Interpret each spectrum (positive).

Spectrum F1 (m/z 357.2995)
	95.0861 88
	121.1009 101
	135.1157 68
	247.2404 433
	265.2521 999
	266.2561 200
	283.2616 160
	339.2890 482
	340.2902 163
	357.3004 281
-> C21H40O4, [M+H]+: MG 18:1 or an isomer (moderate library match). The chain is known only by its carbons and double bonds. Belongs to monoacylglycerol. RT 7.3 min.
Annotated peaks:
  95.0861 = C7H11+
  121.1009 = C9H13+
  135.1157 = C10H15+
  247.2404 = C18H31+
  265.2521 = C18H33O+ loss of C3H8O3
  283.2616 = C18H35O2+ loss of C3H6O2
  339.2890 = C21H39O3+ loss of H2O
  357.3004 = C21H41O4+ (precursor)

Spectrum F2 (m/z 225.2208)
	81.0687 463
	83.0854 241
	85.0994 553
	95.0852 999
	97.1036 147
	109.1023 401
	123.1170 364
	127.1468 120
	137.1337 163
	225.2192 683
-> Ion formula C15H29O+; adduct and structure open. (p = 1.00). RT 7.3 min.
Annotated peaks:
  81.0687 = C6H9+
  83.0854 = C6H11+
  95.0852 = C7H11+
  109.1023 = C8H13+
  123.1170 = C9H15+
  127.1468 = C9H19+ loss of C6H10O
  225.2192 = C15H29O+ (precursor)

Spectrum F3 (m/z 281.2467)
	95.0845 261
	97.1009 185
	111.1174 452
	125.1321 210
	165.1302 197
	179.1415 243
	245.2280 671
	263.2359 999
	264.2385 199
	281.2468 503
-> Ion formula C18H33O2+; adduct and structure open. Likely class: Fatty Acyls. (p = 1.00). RT 7.3 min.
Annotated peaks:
  95.0845 = C7H11+
  97.1009 = C7H13+
  111.1174 = C8H15+
  125.1321 = C9H17+
  179.1415 = C12H19O+
  245.2280 = C18H29+ loss of 2 H2O
  263.2359 = C18H31O+ loss of H2O
  281.2468 = C18H33O2+ (precursor)

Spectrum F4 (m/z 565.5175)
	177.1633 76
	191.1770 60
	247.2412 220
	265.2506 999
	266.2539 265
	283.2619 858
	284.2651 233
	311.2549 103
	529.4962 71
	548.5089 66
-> Ion formula C36H69O4+; adduct and structure open. (p = 1.00). RT 7.8 min.
Annotated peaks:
  177.1633 = C13H21+
  247.2412 = C18H31+
  265.2506 = C18H33O+
  283.2619 = C18H35O2+
  529.4962 = C36H65O2+ loss of 2 H2O

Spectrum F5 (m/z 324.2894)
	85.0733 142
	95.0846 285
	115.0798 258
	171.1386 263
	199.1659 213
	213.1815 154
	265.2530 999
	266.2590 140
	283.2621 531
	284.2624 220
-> Ion formula C20H38NO2+; adduct and structure open. (p = 0.98). RT 7.7 min.
Annotated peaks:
  95.0846 = C7H11+
  171.1386 = C10H19O2+
  265.2530 = C18H33O+ loss of C2H5NO
  283.2621 = C18H35O2+ loss of C2H3N

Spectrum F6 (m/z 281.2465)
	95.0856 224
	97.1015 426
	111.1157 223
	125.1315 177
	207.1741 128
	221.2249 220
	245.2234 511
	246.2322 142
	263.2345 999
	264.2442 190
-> Ion formula C18H33O2+; adduct and structure open. Likely class: Fatty Acyls. (p = 1.00). RT 7.5 min.
Annotated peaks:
  95.0856 = C7H11+
  97.1015 = C7H13+
  111.1157 = C8H15+
  125.1315 = C9H17+
  207.1741 = C14H23O+ loss of C4H10O
  221.2249 = C16H29+ loss of C2H4O2
  263.2345 = C18H31O+ loss of H2O

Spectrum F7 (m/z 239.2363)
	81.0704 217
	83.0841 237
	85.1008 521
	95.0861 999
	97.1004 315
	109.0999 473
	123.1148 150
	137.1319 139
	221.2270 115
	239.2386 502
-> Ion formula C16H31O+; adduct and structure open. Likely class: Fatty Acyls. (p = 1.00). RT 7.7 min.
Annotated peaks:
  81.0704 = C6H9+
  83.0841 = C6H11+
  85.1008 = C6H13+
  95.0861 = C7H11+
  97.1004 = C7H13+
  109.0999 = C8H13+
  137.1319 = C10H17+
  221.2270 = C16H29+ loss of H2O
  239.2386 = C16H31O+ (precursor)

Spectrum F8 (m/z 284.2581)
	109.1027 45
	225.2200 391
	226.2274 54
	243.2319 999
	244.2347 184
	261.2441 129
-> Ion formula C17H34NO2+; adduct and structure open. (p = 0.94). RT 7.3 min.
Annotated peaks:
  225.2200 = C15H29O+ loss of C2H5NO
  243.2319 = C15H31O2+ loss of C2H3N

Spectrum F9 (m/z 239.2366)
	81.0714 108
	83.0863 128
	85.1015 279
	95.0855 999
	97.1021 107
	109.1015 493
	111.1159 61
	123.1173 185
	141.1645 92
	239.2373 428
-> Ion formula C16H31O+; adduct and structure open. Likely class: Fatty Acyls. (p = 1.00). RT 7.6 min.
Annotated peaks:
  83.0863 = C6H11+
  85.1015 = C6H13+
  95.0855 = C7H11+
  97.1021 = C7H13+
  109.1015 = C8H13+
  111.1159 = C8H15+
  123.1173 = C9H15+
  141.1645 = C10H21+ loss of C6H10O
  239.2373 = C16H31O+ (precursor)

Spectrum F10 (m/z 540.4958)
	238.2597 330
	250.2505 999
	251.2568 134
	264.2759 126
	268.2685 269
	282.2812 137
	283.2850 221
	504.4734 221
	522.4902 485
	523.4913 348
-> Ion formula C33H66NO4+; adduct and structure open. (p = 0.94). RT 9.3 min.
Annotated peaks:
  250.2505 = C17H32N+
  504.4734 = C33H62NO2+ loss of 2 H2O
  522.4902 = C33H64NO3+ loss of H2O

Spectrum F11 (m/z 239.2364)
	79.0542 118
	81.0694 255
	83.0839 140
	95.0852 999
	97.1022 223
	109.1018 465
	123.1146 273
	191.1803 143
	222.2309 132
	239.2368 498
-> Ion formula C16H31O+; adduct and structure open. Likely class: Fatty Acyls. (p = 1.00). RT 7.6 min.
Annotated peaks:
  79.0542 = C6H7+
  81.0694 = C6H9+
  95.0852 = C7H11+
  97.1022 = C7H13+
  109.1018 = C8H13+
  191.1803 = C14H23+ loss of C2H8O
  239.2368 = C16H31O+ (precursor)

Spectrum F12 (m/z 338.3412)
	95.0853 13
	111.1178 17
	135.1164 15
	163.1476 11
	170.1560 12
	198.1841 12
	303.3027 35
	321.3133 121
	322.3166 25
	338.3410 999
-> Ion formula C22H44NO+; adduct and structure open. Likely class: Fatty Acyls. (p = 1.00). RT 8.4 min.
Annotated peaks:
  95.0853 = C7H11+
  111.1178 = C8H15+
  135.1164 = C10H15+
  163.1476 = C12H19+
  198.1841 = C12H24NO+
  303.3027 = C22H39+ loss of H2O + NH3
  321.3133 = C22H41O+ loss of NH3
  338.3410 = C22H44NO+ (precursor)

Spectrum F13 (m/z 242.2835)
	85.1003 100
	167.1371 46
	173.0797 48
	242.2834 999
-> Ion formula C16H36N+; adduct and structure open. Likely class: Organonitrogen compounds. (p = 1.00). RT 8.4 min.
Annotated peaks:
  85.1003 = C6H13+
  242.2834 = C16H36N+ (precursor)

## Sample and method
Species: Homo sapiens
Instrument: maXis
Preparation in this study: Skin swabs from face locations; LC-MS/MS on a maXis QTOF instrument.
Time: day 14, 4 hours after use
Material: facial skin swab
Treatment: Colgate facial cleanser
Project: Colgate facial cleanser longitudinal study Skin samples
